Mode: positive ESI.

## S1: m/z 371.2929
'371.295' '100' = C25H39O2+ (precursor) / '312.297' '12' / '215.179' '14' = C16H23+ (loss of C9H16O2) / '161.132' '17' = C12H17+ / '149.132' '14' = C11H17+ / '147.117' '16' = C11H15+
'135.117' '17' = C10H15+ / '133.101' '17' = C10H13+ / '121.101' '18' = C9H13+ / '119.085' '19' = C9H11+ / '109.101' '21' = C8H13+ / '107.085' '24' = C8H11+
'105.070' '17' = C8H9+ / '95.085' '35' = C7H11+ / '93.070' '21' = C7H9+ / '81.070' '34' = C6H9+ / '67.054' '17' = C5H7+ / '55.055' '12' = C4H7+
What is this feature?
Composition C25H39O2+; not identified further. Class: Steroids and steroid derivatives. tR 3.1 min.

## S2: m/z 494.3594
'494.362' '86' = C25H53NO6P+ (precursor) / '476.315' '1' / '353.306' '1' / '240.099' '8' = C8H19NO5P+ / '184.073' '56' = C5H15NO4P+ / '181.026' '13' = C5H10O5P+
'125.000' '58' = C2H6O4P+ / '104.107' '100' = C5H14NO+ / '98.984' '9' = H4O4P+ / '86.096' '84' = C5H12N+ / '83.085' '1' / '71.073' '11'
'69.070' '2' / '60.081' '19' = C3H10N+ / '58.065' '4' / '57.034' '2' / '56.050' '2' / '55.054' '2'
What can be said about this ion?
[M+H]+ of LPC O-17:1, C25H52NO6P. tR 3.1 min.

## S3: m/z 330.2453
'330.246' '100' = C18H36NO2S+ (precursor) / '313.219' '11' = C18H33O2S+ (loss of NH3) / '284.240' '10' = C17H34NS+ (loss of CH2O2) / '226.253' '21' = C15H32N+ (loss of C3H4O2S) / '109.101' '6' = C8H13+ / '101.042' '6' = C5H9S+
'97.101' '6' = C7H13+ / '95.085' '14' = C7H11+ / '87.026' '14' = C4H7S+ / '86.990' '4' = C3H3OS+ / '83.085' '12' = C6H11+ / '81.070' '15' = C6H9+
'76.022' '8' = C2H6NS+ / '69.070' '16' = C5H9+ / '67.054' '9' = C5H7+ / '58.995' '13' = C2H3S+ / '57.070' '7' = C4H9+ / '55.054' '11' = C4H7+
What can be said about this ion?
C18H36NO2S+; most likely C18H35NO2S as [M+H]+. No structure assigned. Class: Carboxylic acids and derivatives. tR 3.1 min.
Possible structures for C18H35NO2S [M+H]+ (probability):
- CCCCCCCCCCCCCCC1NC(C(=O)O)CS1 (in silico): 21%
- other: 79%

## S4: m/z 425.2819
'425.283' '100' = C23H41N2O3S+ (precursor) / '322.273' '16' = C20H36NO2+ (loss of C3H5NOS) / '305.229' '7' = C20H33S+ (loss of C3H8N2O3) / '264.268' '8' = C18H34N+ (loss of C5H7NO3S) / '121.101' '6' = C9H13+ / '116.016' '13' = C4H6NOS+
'109.101' '7' = C8H13+ / '107.085' '6' = C8H11+ / '97.011' '7' = C5H5S+ / '95.085' '21' = C7H11+ / '93.070' '13' = C7H9+ / '91.054' '6' = C7H7+
'81.070' '22' = C6H9+ / '79.054' '11' = C6H7+ / '69.070' '12' = C5H9+ / '67.054' '24' = C5H7+ / '57.070' '6' = C4H9+ / '55.055' '10' = C4H7+
Annotation?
Formula C23H40N2O3S ([M+H]+), rings plus double bonds: 5. No structure assigned. tR 3.2 min.

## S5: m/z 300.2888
'300.290' '30' = C18H38NO2+ (precursor) / '283.265' '11' / '282.279' '24' = C18H36NO+ (loss of H2O) / '252.269' '2' / '109.101' '3' = C8H13+ (loss of C10H25NO2) / '95.085' '8' = C7H11+
'90.055' '5' / '85.101' '5' = C6H13+ / '83.085' '4' = C6H11+ / '81.070' '8' = C6H9+ / '71.085' '8' = C5H11+ / '70.065' '2'
'69.070' '5' = C5H9+ / '67.054' '6' = C5H7+ / '62.060' '100' = C2H8NO+ / '57.070' '16' = C4H9+ / '56.050' '3' / '55.055' '4' = C4H7+
What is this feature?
Palmitoylethanolamide, C18H37NO2, [M+H]+, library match (level 2). SMILES CCCCCCCCCCCCCCCC(=O)NCCO The spectrum does not place double bonds or branches. Compound class: Carboximidic acids and derivatives. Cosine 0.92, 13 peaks. tR 3.2 min.

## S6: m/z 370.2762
'370.277' '100' = C21H40NO2S+ (precursor) / '324.271' '6' = C20H38NS+ (loss of CH2O2) / '266.284' '12' = C18H36N+ (loss of C3H4O2S) / '109.101' '7' = C8H13+ / '101.042' '4' = C5H9S+ / '97.101' '4' = C7H13+
'95.085' '20' = C7H11+ / '93.070' '6' = C7H9+ / '87.026' '11' = C4H7S+ / '83.085' '9' = C6H11+ / '81.070' '20' = C6H9+ / '79.054' '6' = C6H7+
'76.021' '10' = C2H6NS+ / '69.070' '13' = C5H9+ / '67.054' '19' = C5H7+ / '58.995' '13' = C2H3S+ / '56.050' '4' = C3H6N+ / '55.054' '13' = C4H7+
Annotation?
Best ion formula, uncertain: C21H40NO2S+. tR 3.2 min.
Possible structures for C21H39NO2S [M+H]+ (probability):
- CCCCCCCCC=CCCCCCCCC1NC(C(=O)O)CS1 (in silico): 16%
- other: 84%

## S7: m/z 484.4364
'484.432' '48' = C29H58NO4+ (precursor) / '425.361' '3' / '343.311' '16' / '342.307' '3' / '341.304' '5' = C21H41O3+ (loss of C8H17NO) / '184.073' '4'
'125.000' '5' / '105.110' '10' / '104.107' '30' = C5H14NO+ / '98.984' '3' / '87.100' '3' / '86.096' '9' = C5H12N+
'85.028' '100' = C4H5O2+ / '71.085' '4' = C5H11+ / '62.060' '5' = C2H8NO+ / '60.081' '14' = C3H10N+ / '57.070' '6' = C4H9+ / '57.034' '3'
What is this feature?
acylcarnitine; CAR 22:0; C29H57NO4; [M+H]+. tR 3.2 min.

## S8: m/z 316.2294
'316.230' '100' = C17H34NO2S+ (precursor) / '299.203' '16' = C17H31O2S+ (loss of NH3) / '270.225' '10' = C16H32NS+ (loss of CH2O2) / '212.237' '22' = C14H30N+ (loss of C3H4O2S) / '109.101' '6' = C8H13+ / '101.042' '6' = C5H9S+
'97.101' '7' = C7H13+ / '95.085' '15' = C7H11+ / '87.026' '16' = C4H7S+ / '86.990' '5' = C3H3OS+ / '83.085' '11' = C6H11+ / '81.070' '14' = C6H9+
'76.021' '9' = C2H6NS+ / '69.070' '18' = C5H9+ / '67.054' '11' = C5H7+ / '58.995' '16' = C2H3S+ / '57.070' '8' = C4H9+ / '55.055' '15' = C4H7+
What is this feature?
C17H34NO2S+; most likely C17H33NO2S as [M+H]+. No structure assigned. Class: Carboxylic acids and derivatives. tR 3.2 min.
Possible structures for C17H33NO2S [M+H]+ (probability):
- 2-tridecyl-1,3-thiazolidine-4-carboxylic acid, CCCCCCCCCCCCCC1NC(C(=O)O)CS1: 42%
- other: 58%

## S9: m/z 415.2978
'415.298' '100' = C22H43N2O3S+ (precursor) / '398.272' '14' = C22H40NO3S+ (loss of NH3) / '312.289' '19' = C19H38NO2+ (loss of C3H5NOS) / '298.256' '17' = C18H36NS+ (loss of C4H7NO3) / '254.284' '9' = C17H36N+ (loss of C5H7NO3S) / '130.032' '6' = C5H8NOS+
'119.085' '11' = C9H11+ / '116.053' '16' = C5H10NS+ / '116.016' '7' = C4H6NOS+ / '99.026' '7' = C5H7S+ / '95.085' '7' = C7H11+ / '87.026' '9' = C4H7S+
'83.085' '8' = C6H11+ / '81.070' '8' = C6H9+ / '69.070' '11' = C5H9+ / '67.054' '6' = C5H7+ / '57.070' '9' = C4H9+ / '55.054' '10' = C4H7+
Best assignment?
C22H43N2O3S+; most likely C22H42N2O3S as [M+H]+. No structure assigned. tR 3.3 min.
Possible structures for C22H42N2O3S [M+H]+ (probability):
- CCCCCCCCCCCCCCCC1NC(C(=O)NC(C)C(=O)O)CS1 (in silico): 17%
- other: 83%

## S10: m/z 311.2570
'279.231' '100' = C18H31O2+ (loss of CH4O) / '261.221' '27' = C18H29O+ (loss of CH6O2) / '243.210' '17' = C18H27+ (loss of CH8O3) / '156.077' '17' / '147.117' '27' = C11H15+ (loss of C8H20O3) / '109.101' '24' = C8H13+
'107.085' '21' = C8H11+ / '99.080' '28' = C6H11O+ / '97.101' '17' = C7H13+ / '95.085' '48' = C7H11+ / '93.070' '24' = C7H9+ / '83.085' '17' = C6H11+
'81.070' '61' = C6H9+ / '79.054' '21' = C6H7+ / '71.085' '64' = C5H11+ / '69.070' '31' = C5H9+ / '67.054' '49' = C5H7+ / '55.055' '24' = C4H7+
What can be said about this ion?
Composition C19H35O3+; not identified further. Class: Fatty Acyls. tR 3.3 min.

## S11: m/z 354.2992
'354.299' '100' = C21H40NO3+ (precursor) / '312.289' '20' = C19H38NO2+ (loss of C2H2O) / '280.263' '10' = C18H34NO+ (loss of C3H6O2) / '184.073' '5' / '142.159' '7' = C9H20N+ / '109.101' '8' = C8H13+
'97.101' '8' = C7H13+ / '95.085' '15' = C7H11+ / '93.070' '6' = C7H9+ / '90.055' '32' = C3H8NO2+ / '83.085' '11' = C6H11+ / '81.070' '17' = C6H9+
'69.070' '16' = C5H9+ / '67.054' '11' = C5H7+ / '62.060' '8' = C2H8NO+ / '60.045' '21' = C2H6NO+ / '57.070' '6' = C4H9+ / '55.055' '12' = C4H7+
Best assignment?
C21H40NO3+; most likely C21H39NO3 as [M+H]+. No structure assigned. Class: Fatty Acyls. tR 3.3 min.
Possible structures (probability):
- methyl 10-acetamido-9-hydroxyoctadecanoate, CCCCCCCCC(NC(C)=O)C(O)CCCCCCCC(=O)OC as [M+H-H2O]+: 18%
- CCCCCCCCC1N=C(C)OC1CCCCCCCC(=O)OC as [M+H]+: 8%
- methyl 8-[(2S,3R)-1-acetyl-3-octylaziridin-2-yl]octanoate, CCCCCCCCC1C(CCCCCCCC(=O)OC)N1C(C)=O as [M+H]+: 7%
- CCCCCCCCC1OC(C)=NC1CCCCCCCC(=O)OC as [M+H]+: 6%
- other: 61%

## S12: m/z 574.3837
'574.380' '20' = C28H58NNaO7P+ (precursor) / '515.309' '26' = C25H49NaO7P+ (loss of C3H9N) / '369.336' '4' = C23H45O3+ / '184.073' '8' / '146.981' '11' = C2H5NaO4P+ / '125.000' '3'
'104.107' '100' = C5H14NO+ / '98.984' '2' / '95.085' '2' / '86.096' '25' = C5H12N+ / '85.101' '2' / '81.070' '2'
'71.085' '3' / '71.073' '5' / '69.070' '2' / '67.054' '2' / '60.081' '6' = C3H10N+ / '57.070' '5' = C4H9+
What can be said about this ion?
C28H58NNaO7P+; most likely C28H58NO7P as [M+Na]+. No structure assigned. Class: Glycerophospholipids. tR 3.3 min.

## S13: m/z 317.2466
'317.247' '100' = C21H33O2+ (precursor) / '285.221' '18' = C20H29O+ (loss of CH4O) / '161.132' '16' = C12H17+ (loss of C9H16O2) / '135.117' '15' = C10H15+ (loss of C11H18O2) / '133.101' '21' = C10H13+ (loss of C11H20O2) / '121.101' '20' = C9H13+ (loss of C12H20O2)
'119.085' '25' = C9H11+ (loss of C12H22O2) / '107.085' '15' = C8H11+ / '105.070' '25' = C8H9+ / '95.085' '23' = C7H11+ / '93.070' '24' = C7H9+ / '91.054' '26' = C7H7+
'81.070' '32' = C6H9+ / '79.054' '17' = C6H7+ / '75.044' '15' = C3H7O2+ / '67.054' '26' = C5H7+ / '57.070' '16' = C4H9+ / '57.034' '21' = C3H5O+
Best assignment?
Composition C21H33O2+; not identified further. tR 3.4 min.

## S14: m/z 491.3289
'491.329' '100' = C28H47N2O3S+ (precursor) / '474.303' '15' = C28H44NO3S+ (loss of NH3) / '388.320' '12' = C25H42NO2+ (loss of C3H5NOS) / '298.256' '54' = C18H36NS+ (loss of C10H11NO3) / '240.268' '17' = C16H34N+ / '206.063' '15' = C11H12NOS+
'166.086' '16' = C9H12NO2+ / '120.081' '91' = C8H10N+ / '116.053' '28' = C5H10NS+ / '99.026' '13' = C5H7S+ / '95.085' '9' = C7H11+ / '87.026' '11' = C4H7S+
'83.085' '10' = C6H11+ / '81.070' '11' = C6H9+ / '69.070' '14' = C5H9+ / '67.054' '10' = C5H7+ / '57.070' '11' = C4H9+ / '55.054' '15' = C4H7+
Best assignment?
C28H47N2O3S+; most likely C28H46N2O3S as [M+H]+. No structure assigned. Class: Carboxylic acids and derivatives. tR 3.4 min.
Possible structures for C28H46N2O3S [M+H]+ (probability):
- CCCCCCCCCCCCCCCC1NC(C(=O)NC(Cc2ccccc2)C(=O)O)CS1 (in silico): 17%
- other: 83%

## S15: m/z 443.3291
'443.329' '100' = C24H47N2O3S+ (precursor) / '426.303' '11' = C24H44NO3S+ (loss of NH3) / '340.323' '12' / '298.256' '25' = C18H36NS+ (loss of C6H11NO3) / '240.268' '8' = C16H34N+ / '158.063' '11' = C7H12NOS+
'116.053' '18' = C5H10NS+ / '99.026' '8' = C5H7S+ / '95.085' '8' = C7H11+ / '87.026' '8' = C4H7S+ / '86.096' '8' = C5H12N+ / '83.085' '8' = C6H11+
'81.070' '8' = C6H9+ / '72.081' '28' = C4H10N+ / '69.070' '12' = C5H9+ / '67.054' '8' = C5H7+ / '57.070' '9' = C4H9+ / '55.054' '13' = C4H7+
Which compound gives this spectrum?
C24H47N2O3S+; most likely C24H46N2O3S as [M+H]+. No structure assigned. Class: Carboxylic acids and derivatives. tR 3.4 min.
Possible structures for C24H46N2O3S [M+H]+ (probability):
- CCCCCCCCCCCCCCCC1NC(C(=O)NC(C(=O)O)C(C)C)CS1 (in silico): 16%
- other: 84%

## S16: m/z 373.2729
'355.263' '100' = C24H35O2+ (loss of H2O) / '269.303' '24' / '159.117' '14' = C12H15+ / '145.101' '16' = C11H13+ / '119.085' '13' = C9H11+ / '109.101' '13' = C8H13+
'107.085' '13' = C8H11+ / '105.070' '15' = C8H9+ / '95.085' '30' = C7H11+ / '87.026' '19' / '83.085' '19' = C6H11+ / '81.070' '31' = C6H9+
'76.021' '15' / '69.070' '22' = C5H9+ / '67.054' '23' = C5H7+ / '58.995' '21' / '57.070' '13' = C4H9+ / '55.055' '28' = C4H7+
Annotation?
Composition C24H37O3+; not identified further. Class: Steroids and steroid derivatives. tR 3.4 min.

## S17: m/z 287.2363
'287.236' '100' = C20H31O+ (precursor) / '269.226' '39' = C20H29+ (loss of H2O) / '185.132' '9' = C14H17+ (loss of C6H14O) / '171.116' '19' = C13H15+ (loss of C7H16O) / '157.101' '14' = C12H13+ (loss of C8H18O) / '145.101' '12' = C11H13+ (loss of C9H18O)
'143.085' '10' = C11H11+ (loss of C9H20O) / '133.101' '10' = C10H13+ (loss of C10H18O) / '131.085' '31' = C10H11+ (loss of C10H20O) / '129.070' '14' = C10H9+ (loss of C10H22O) / '119.085' '11' = C9H11+ (loss of C11H20O) / '117.070' '18' = C9H9+ (loss of C11H22O)
'105.070' '64' = C8H9+ (loss of C12H22O) / '95.085' '8' = C7H11+ (loss of C13H20O) / '91.054' '19' = C7H7+ (loss of C13H24O) / '81.070' '8' = C6H9+ / '67.054' '8' = C5H7+ / '57.070' '11' = C4H9+
Best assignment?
Composition C20H31O+; not identified further. tR 3.4 min.

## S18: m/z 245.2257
'245.226' '100' = C18H29+ (precursor) / '175.148' '13' = C13H19+ (loss of C5H10) / '163.148' '9' = C12H19+ (loss of C6H10) / '161.132' '20' = C12H17+ (loss of C6H12) / '147.117' '22' = C11H15+ (loss of C7H14) / '135.117' '10' = C10H15+ (loss of C8H14)
'133.101' '31' = C10H13+ (loss of C8H16) / '121.101' '18' = C9H13+ (loss of C9H16) / '119.085' '28' = C9H11+ (loss of C9H18) / '109.101' '10' = C8H13+ (loss of C10H16) / '107.085' '15' = C8H11+ (loss of C10H18) / '105.070' '25' = C8H9+ (loss of C10H20)
'95.085' '25' = C7H11+ (loss of C11H18) / '93.070' '22' = C7H9+ (loss of C11H20) / '91.054' '29' = C7H7+ (loss of C11H22) / '81.070' '27' = C6H9+ (loss of C12H20) / '79.054' '16' = C6H7+ (loss of C12H22) / '67.054' '21' = C5H7+ (loss of C13H22)
What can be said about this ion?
Formula only (level 4): ion C18H29+; adduct uncertain. tR 3.5 min.

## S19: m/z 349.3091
'349.309' '100' = C23H41O2+ (precursor) / '331.190' '1' / '225.075' '1' / '184.073' '1' / '123.080' '1' / '111.044' '14' = C6H7O2+
'95.085' '1' / '85.101' '9' = C6H13+ / '81.070' '1' / '71.085' '18' = C5H11+ / '69.070' '2' = C5H9+ / '67.054' '1'
'57.070' '37' = C4H9+ / '55.055' '1' / '53.002' '1' = C3HO+
What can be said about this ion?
Composition C23H41O2+; not identified further. tR 3.5 min.

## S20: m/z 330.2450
'330.245' '100' = C18H36NO2S+ (precursor) / '313.219' '13' = C18H33O2S+ (loss of NH3) / '284.240' '9' = C17H34NS+ (loss of CH2O2) / '226.253' '19' = C15H32N+ (loss of C3H4O2S) / '116.053' '5' = C5H10NS+ / '109.101' '6' = C8H13+
'101.042' '7' = C5H9S+ / '97.101' '6' = C7H13+ / '95.085' '14' = C7H11+ / '87.026' '15' = C4H7S+ / '83.085' '12' = C6H11+ / '81.070' '14' = C6H9+
'76.021' '9' = C2H6NS+ / '69.070' '17' = C5H9+ / '67.054' '10' = C5H7+ / '58.995' '14' = C2H3S+ / '57.070' '6' = C4H9+ / '55.054' '13' = C4H7+
Annotation?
C18H36NO2S+; most likely C18H35NO2S as [M+H]+. No structure assigned. Class: Carboxylic acids and derivatives. tR 3.5 min.
Possible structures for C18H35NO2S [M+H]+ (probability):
- CCCCCCCCCCCCCCC1NC(C(=O)O)CS1 (in silico): 21%
- other: 79%

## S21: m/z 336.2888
'336.289' '100' = C21H38NO2+ (precursor) / '263.237' '15' = C18H31O+ (loss of C3H7NO) / '245.226' '22' = C18H29+ (loss of C3H9NO2) / '133.101' '15' = C10H13+ / '121.101' '14' = C9H13+ / '109.101' '22' = C8H13+
'107.085' '16' = C8H11+ / '97.101' '21' = C7H13+ / '95.085' '46' = C7H11+ / '93.070' '21' = C7H9+ / '91.054' '12' = C7H7+ / '83.085' '32' = C6H11+
'81.070' '51' = C6H9+ / '79.054' '13' = C6H7+ / '69.070' '46' = C5H9+ / '67.054' '38' = C5H7+ / '57.070' '11' = C4H9+ / '55.054' '39' = C4H7+
Annotation?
Composition C21H38NO2+; not identified further. tR 3.5 min.

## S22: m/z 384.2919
'384.292' '100' = C22H42NO2S+ (precursor) / '307.245' '6' = C20H35S+ (loss of C2H7NO2) / '266.284' '12' = C18H36N+ (loss of C4H6O2S) / '203.027' '6' / '146.117' '22' = C7H16NO2+ / '109.101' '8' = C8H13+
'95.085' '19' = C7H11+ / '93.070' '6' = C7H9+ / '87.026' '9' = C4H7S+ / '86.990' '9' = C3H3OS+ / '86.096' '52' = C5H12N+ / '83.085' '9' = C6H11+
'81.070' '20' = C6H9+ / '79.054' '6' = C6H7+ / '69.070' '14' = C5H9+ / '67.054' '19' = C5H7+ / '58.995' '18' = C2H3S+ / '55.054' '13' = C4H7+
Annotation?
Best ion formula, uncertain: C22H42NO2S+. tR 3.5 min.
Possible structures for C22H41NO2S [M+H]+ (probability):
- CCCCCCCCC=CCCCCCCCC1NC(C(=O)OC)CS1 (in silico): 19%
- other: 81%

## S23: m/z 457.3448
'457.345' '100' = C25H49N2O3S+ (precursor) / '440.318' '10' = C25H46NO3S+ (loss of NH3) / '354.338' '11' / '298.256' '33' = C18H36NS+ (loss of C7H13NO3) / '240.268' '10' = C16H34N+ / '172.079' '8' = C8H14NOS+
'132.102' '6' = C6H14NO2+ / '116.053' '18' = C5H10NS+ / '99.026' '9' = C5H7S+ / '95.085' '6' = C7H11+ / '87.026' '9' = C4H7S+ / '86.096' '28' = C5H12N+
'83.085' '7' = C6H11+ / '81.070' '6' = C6H9+ / '72.081' '8' = C4H10N+ / '69.070' '9' = C5H9+ / '57.070' '8' = C4H9+ / '55.054' '9' = C4H7+
What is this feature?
C25H49N2O3S+; most likely C25H48N2O3S as [M+H]+. No structure assigned. Class: Carboxylic acids and derivatives. tR 3.5 min.

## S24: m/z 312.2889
'312.289' '27' = C19H38NO2+ (precursor) / '271.263' '100' = C17H35O2+ (loss of C2H3N) / '135.117' '2' / '117.091' '6' = C6H13O2+ (loss of C13H25N) / '109.101' '2' / '103.075' '10' = C5H11O2+
'97.101' '4' = C7H13+ / '95.085' '5' = C7H11+ / '85.101' '4' / '83.085' '7' = C6H11+ / '81.070' '5' = C6H9+ / '73.065' '2'
'71.085' '10' = C5H11+ / '69.070' '12' = C5H9+ / '67.054' '4' / '59.049' '3' / '57.070' '24' = C4H9+ / '55.054' '10' = C4H7+
Annotation?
Best ion formula, uncertain: C19H38NO2+. tR 3.6 min.

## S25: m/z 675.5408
'184.073' '100' = C5H15NO4P+ / '125.000' '22' = C2H6O4P+ / '104.107' '3' / '98.984' '3' / '86.096' '31' = C5H12N+ / '71.073' '3'
'60.081' '6' = C3H10N+
Best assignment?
Lipid: SM 32:1;O2 (C37H75N2O6P, [M+H]+). tR 3.6 min.

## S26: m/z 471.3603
'471.360' '100' = C26H51N2O3S+ (precursor) / '454.334' '9' = C26H48NO3S+ (loss of NH3) / '411.339' '8' = C24H47N2OS+ (loss of C2H4O2) / '368.352' '13' = C23H46NO2+ (loss of C3H5NOS) / '298.256' '31' = C18H36NS+ (loss of C8H15NO3) / '240.268' '10' = C16H34N+
'172.079' '9' = C8H14NOS+ / '146.117' '19' = C7H16NO2+ / '140.107' '12' = C8H14NO+ / '116.053' '17' = C5H10NS+ / '99.026' '9' = C5H7S+ / '95.085' '7' = C7H11+
'87.026' '7' = C4H7S+ / '86.096' '48' = C5H12N+ / '81.070' '8' = C6H9+ / '69.070' '11' = C5H9+ / '57.070' '8' = C4H9+ / '55.054' '8' = C4H7+
Which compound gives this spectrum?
Best ion formula, uncertain: C26H51N2O3S+. tR 3.6 min.

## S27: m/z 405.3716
'405.372' '100' = C27H49O2+ (precursor) / '359.314' '1' / '184.073' '2' / '169.026' '1' / '139.039' '1' / '123.044' '1'
'113.000' '1' / '111.044' '17' = C6H7O2+ / '86.096' '1' / '85.101' '11' = C6H13+ / '71.085' '21' = C5H11+ / '69.070' '1'
'65.039' '1' / '57.070' '40' = C4H9+ / '55.054' '1' / '53.002' '2' = C3HO+
Which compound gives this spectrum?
Composition C27H49O2+; not identified further. Class: Phenols. tR 3.7 min.

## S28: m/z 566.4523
'566.454' '23' = C30H65NO6P+ (precursor) / '425.398' '12' = C27H53O3+ (loss of C3H12NO3P) / '394.404' '2' / '264.268' '1' / '184.073' '21' = C5H15NO4P+ / '125.000' '18' = C2H6O4P+
'104.107' '100' = C5H14NO+ / '98.984' '4' = H4O4P+ / '95.085' '1' / '86.096' '28' = C5H12N+ / '85.101' '2' / '71.085' '3'
'71.073' '5' / '62.060' '4' / '60.081' '12' = C3H10N+ / '60.045' '2' / '57.070' '5' = C4H9+ / '56.050' '1'
Identity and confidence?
C30H65NO6P+; most likely C30H64NO6P as [M+H]+. No structure assigned. Class: Glycerophospholipids. tR 3.8 min.

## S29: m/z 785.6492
'185.077' '1' / '184.073' '100' = C5H15NO4P+ / '125.000' '21' = C2H6O4P+ / '104.107' '3' / '98.984' '4' / '86.096' '30' = C5H12N+
'71.073' '3' / '60.081' '6' = C3H10N+
Annotation?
Lipid: SM 40:2;O2 (C45H89N2O6P, [M+H]+). tR 3.8 min.

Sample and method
Source: Mus musculus
MS platform: Q Exactive
Method: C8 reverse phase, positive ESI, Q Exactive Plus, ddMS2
Time: 89 days
Stomach position: left
Material: stomach tissue
Health: Chagas disease (infected)
Project: Mice GIMap Stomach Positive
Accession: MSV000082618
